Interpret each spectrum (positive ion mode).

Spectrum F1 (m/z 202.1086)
79.030 [11] C4H3N2+ (C6H9N3 lost)
90.056 [10]
93.045 [11] C5H5N2+ (C5H7N3 lost)
120.056 [23] C6H6N3+ (C4H6N2 lost)
121.064 [8]
122.072 [4] C6H8N3+ (C4H4N2 lost)
134.071 [11] C7H8N3+ (C3H4N2 lost)
142.159 [20]
160.088 [4]
161.082 [100] C8H9N4+ (C2H3N lost)
162.090 [8]
175.098 [8] C9H11N4+ (HCN lost)
179.093 [17]
202.109 [43] precursor
Call: Composition C10H12N5+; not identified further. It comes off at 12.9 min.

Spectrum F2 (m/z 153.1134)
83.061 [3]
85.077 [12] C4H9N2+ (C3H4N2 lost)
95.061 [28] C5H7N2+ (C2H6N2 lost)
97.076 [4]
109.076 [8] C6H9N2+ (CH4N2 lost)
110.072 [27] C5H8N3+ (C2H5N lost)
111.067 [5] C4H7N4+ (C3H6 lost)
111.080 [14]
111.092 [28] C6H11N2+ (CH2N2 lost)
112.087 [100] C5H10N3+ (C2H3N lost)
122.071 [3]
126.103 [5] C6H12N3+ (HCN lost)
136.087 [38] C7H10N3+ (NH3 lost)
153.113 [74] precursor
Call: Composition C7H13N4+; not identified further. It comes off at 12.9 min.

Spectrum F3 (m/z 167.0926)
82.066 [3]
83.061 [4] C4H7N2+ (C3H4N2O lost)
84.081 [3]
85.076 [3]
97.076 [3]
109.076 [15] C6H9N2+ (CH2N2O lost)
110.084 [5]
111.092 [4] C6H11N2+ (CN2O lost)
112.087 [4]
124.087 [9] C6H10N3+ (HNCO lost)
125.082 [100] C5H9N4+ (C2H2O lost)
126.103 [5]
150.103 [24]
167.092 [17] precursor
Call: C7H11N4O+; most likely C7H10N4O as [M+H]+. No structure assigned. Likely class: Organonitrogen compounds. It comes off at 12.9 min.
Possible structures for C7H10N4O [M+H]+ (probability): CC(=O)Nc1nc(C)nc(C)n1 (in silico) (0.06); CC(=O)Nc1nnc(C)c(C)n1 (in silico) (0.05); N-[6-(methylamino)pyrimidin-4-yl]acetamide, CNc1cc(NC(C)=O)ncn1 (0.04); not listed (0.85)

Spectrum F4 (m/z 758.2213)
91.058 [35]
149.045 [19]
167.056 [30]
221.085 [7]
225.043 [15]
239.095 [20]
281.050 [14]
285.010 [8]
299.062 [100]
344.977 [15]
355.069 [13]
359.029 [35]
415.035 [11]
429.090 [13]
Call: Unknown. It comes off at 12.9 min.

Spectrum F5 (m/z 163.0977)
81.045 [20] C4H5N2+ (C4H6N2 lost)
82.053 [23]
95.061 [10] C5H7N2+ (C3H4N2 lost)
97.076 [13] C5H9N2+ (C3H2N2 lost)
98.072 [2]
105.045 [2]
120.056 [2]
121.076 [4] C7H9N2+ (CH2N2 lost)
122.072 [79] C6H8N3+ (C2H3N lost)
123.079 [27] C6H9N3+•
136.087 [42] C7H10N3+ (HCN lost)
140.082 [10]
146.071 [3] C8H8N3+ (NH3 lost)
163.098 [100] precursor
Call: Composition C8H11N4+; not identified further. It comes off at 12.9 min.

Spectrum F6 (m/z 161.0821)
79.030 [12] C4H3N2+ (C4H6N2 lost)
93.045 [18] C5H5N2+ (C3H4N2 lost)
95.061 [2]
96.045 [3]
107.061 [4] C6H7N2+ (C2H2N2 lost)
108.056 [2]
119.061 [3]
120.056 [64] C6H6N3+ (C2H3N lost)
121.064 [83] C6H7N3+•
134.072 [14] C7H8N3+ (HCN lost)
138.066 [14]
139.070 [2]
144.056 [2]
161.082 [100] precursor
Call: Composition C8H9N4+; not identified further. It comes off at 13.0 min.

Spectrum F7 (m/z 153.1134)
83.061 [3]
85.077 [16] C4H9N2+ (C3H4N2 lost)
94.065 [3]
95.061 [28] C5H7N2+ (C2H6N2 lost)
97.076 [3]
109.076 [8] C6H9N2+ (CH4N2 lost)
110.072 [27] C5H8N3+ (C2H5N lost)
111.068 [4] C4H7N4+ (C3H6 lost)
111.080 [14]
111.092 [27] C6H11N2+ (CH2N2 lost)
112.087 [100] C5H10N3+ (C2H3N lost)
126.103 [5] C6H12N3+ (HCN lost)
136.087 [47] C7H10N3+ (NH3 lost)
153.113 [83] precursor
Call: Composition C7H13N4+; not identified further. It comes off at 13.0 min.

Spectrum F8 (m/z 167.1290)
83.061 [5] C4H7N2+ (C4H8N2 lost)
85.077 [5] C4H9N2+ (C4H6N2 lost)
97.077 [5] C5H9N2+ (C3H6N2 lost)
109.076 [20] C6H9N2+ (C2H6N2 lost)
110.084 [6]
111.092 [6] C6H11N2+ (C2H4N2 lost)
112.087 [5] C5H10N3+ (C3H5N lost)
124.087 [13] C6H10N3+ (C2H5N lost)
125.082 [100] C5H9N4+ (C3H6 lost)
126.078 [5]
126.103 [10] C6H12N3+ (C2H3N lost)
138.103 [5] C7H12N3+ (CH3N lost)
150.103 [32] C8H12N3+ (NH3 lost)
167.129 [33] precursor
Call: C8H15N4+; most likely C8H14N4 as [M+H]+. No structure assigned. It comes off at 13.0 min.

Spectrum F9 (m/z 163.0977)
81.045 [20] C4H5N2+ (C4H6N2 lost)
82.053 [24]
95.061 [11] C5H7N2+ (C3H4N2 lost)
97.076 [12] C5H9N2+ (C3H2N2 lost)
98.072 [1]
105.045 [1]
120.056 [2]
121.076 [3] C7H9N2+ (CH2N2 lost)
122.072 [66] C6H8N3+ (C2H3N lost)
123.079 [22] C6H9N3+•
136.087 [34] C7H10N3+ (HCN lost)
140.082 [9]
146.071 [3] C8H8N3+ (NH3 lost)
163.098 [100] precursor
Call: Composition C8H11N4+; not identified further. It comes off at 13.0 min.

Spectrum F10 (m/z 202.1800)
84.045 [3] C4H6NO+ (C7H18O lost)
88.969 [5]
90.055 [31] C3H8NO2+ (C8H16 lost)
98.060 [2] C5H8NO+ (C6H16O lost)
115.959 [3]
126.055 [3]
128.951 [34]
130.949 [3]
132.969 [9]
142.159 [42] C9H20N+ (C2H4O2 lost)
146.961 [13]
150.980 [3]
158.962 [9]
202.180 [100] precursor
Call: C11H24NO2+; most likely C11H23NO2 as [M+H]+. No structure assigned. Likely class: Carboxylic acids and derivatives. It comes off at 13.4 min.
Possible structures for C11H23NO2 [M+H]+ (probability): CCCCCC(CC)NC(C)C(=O)O (0.19); 3-(octylamino)propanoic acid, CCCCCCCCNCCC(=O)O (0.04); not listed (0.77)

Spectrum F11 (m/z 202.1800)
84.045 [4] C4H6NO+ (C7H18O lost)
88.969 [3]
90.055 [26] C3H8NO2+ (C8H16 lost)
98.060 [3] C5H8NO+ (C6H16O lost)
111.044 [3]
125.060 [3]
128.951 [18]
132.970 [4]
142.159 [48] C9H20N+ (C2H4O2 lost)
146.961 [10]
158.961 [5]
160.964 [3]
184.098 [3]
202.180 [100] precursor
Call: C11H24NO2+; most likely C11H23NO2 as [M+H]+. No structure assigned. Likely class: Carboxylic acids and derivatives. It comes off at 13.5 min.
Possible structures for C11H23NO2 [M+H]+ (probability): CCCCCC(CC)NC(C)C(=O)O (0.19); 3-(octylamino)propanoic acid, CCCCCCCCNCCC(=O)O (0.04); not listed (0.77)

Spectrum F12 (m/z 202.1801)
83.049 [2] C5H7O+ (C6H17NO lost)
84.045 [3] C4H6NO+ (C7H18O lost)
88.969 [3]
90.055 [36] C3H8NO2+ (C8H16 lost)
97.065 [4] C6H9O+ (C5H15NO lost)
125.060 [3]
128.951 [14]
132.969 [6]
142.086 [3]
142.159 [51] C9H20N+ (C2H4O2 lost)
146.962 [4]
158.961 [3]
170.118 [2]
202.180 [100] precursor
Call: C11H24NO2+; most likely C11H23NO2 as [M+H]+. No structure assigned. Likely class: Carboxylic acids and derivatives. It comes off at 13.6 min.

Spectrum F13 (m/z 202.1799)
83.050 [3] C5H7O+ (C6H17NO lost)
84.045 [6] C4H6NO+ (C7H18O lost)
90.055 [33] C3H8NO2+ (C8H16 lost)
98.060 [4] C5H8NO+ (C6H16O lost)
99.044 [2] C5H7O2+ (C6H17N lost)
125.060 [5]
128.950 [8]
132.969 [5]
140.071 [4]
142.159 [44] C9H20N+ (C2H4O2 lost)
146.961 [5]
158.961 [2]
160.964 [3]
202.180 [100] precursor
Call: C11H24NO2+; most likely C11H23NO2 as [M+H]+. No structure assigned. Likely class: Carboxylic acids and derivatives. It comes off at 13.7 min.

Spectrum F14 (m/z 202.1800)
84.045 [4] C4H6NO+ (C7H18O lost)
90.056 [26] C3H8NO2+ (C8H16 lost)
96.045 [3]
99.044 [3] C5H7O2+ (C6H17N lost)
110.060 [3]
124.076 [3]
125.060 [5]
128.071 [4]
128.951 [7]
132.970 [6]
142.159 [46] C9H20N+ (C2H4O2 lost)
146.961 [3]
156.975 [3]
202.180 [100] precursor
Call: C11H24NO2+; most likely C11H23NO2 as [M+H]+. No structure assigned. Likely class: Carboxylic acids and derivatives. It comes off at 13.8 min.

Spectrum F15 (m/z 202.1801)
75.045 [2] C3H7O2+ (C8H17N lost)
83.050 [3] C5H7O+ (C6H17NO lost)
84.045 [6] C4H6NO+ (C7H18O lost)
86.060 [4] C4H8NO+ (C7H16O lost)
90.056 [27] C3H8NO2+ (C8H16 lost)
97.065 [4] C6H9O+ (C5H15NO lost)
98.060 [3] C5H8NO+ (C6H16O lost)
99.045 [3] C5H7O2+ (C6H17N lost)
124.076 [2]
128.951 [5]
132.969 [4]
142.086 [3]
142.159 [45] C9H20N+ (C2H4O2 lost)
202.180 [100] precursor
Call: C11H24NO2+; most likely C11H23NO2 as [M+H]+. No structure assigned. Likely class: Carboxylic acids and derivatives. It comes off at 13.9 min.

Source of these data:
Source given for the study: environmental samples
Mass spectrometer: Q Exactive
Study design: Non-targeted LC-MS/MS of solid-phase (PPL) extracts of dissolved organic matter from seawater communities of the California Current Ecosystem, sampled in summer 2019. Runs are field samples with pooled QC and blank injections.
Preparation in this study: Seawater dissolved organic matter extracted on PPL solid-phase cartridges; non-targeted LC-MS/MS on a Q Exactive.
Extract: PPL solid-phase extraction
Material: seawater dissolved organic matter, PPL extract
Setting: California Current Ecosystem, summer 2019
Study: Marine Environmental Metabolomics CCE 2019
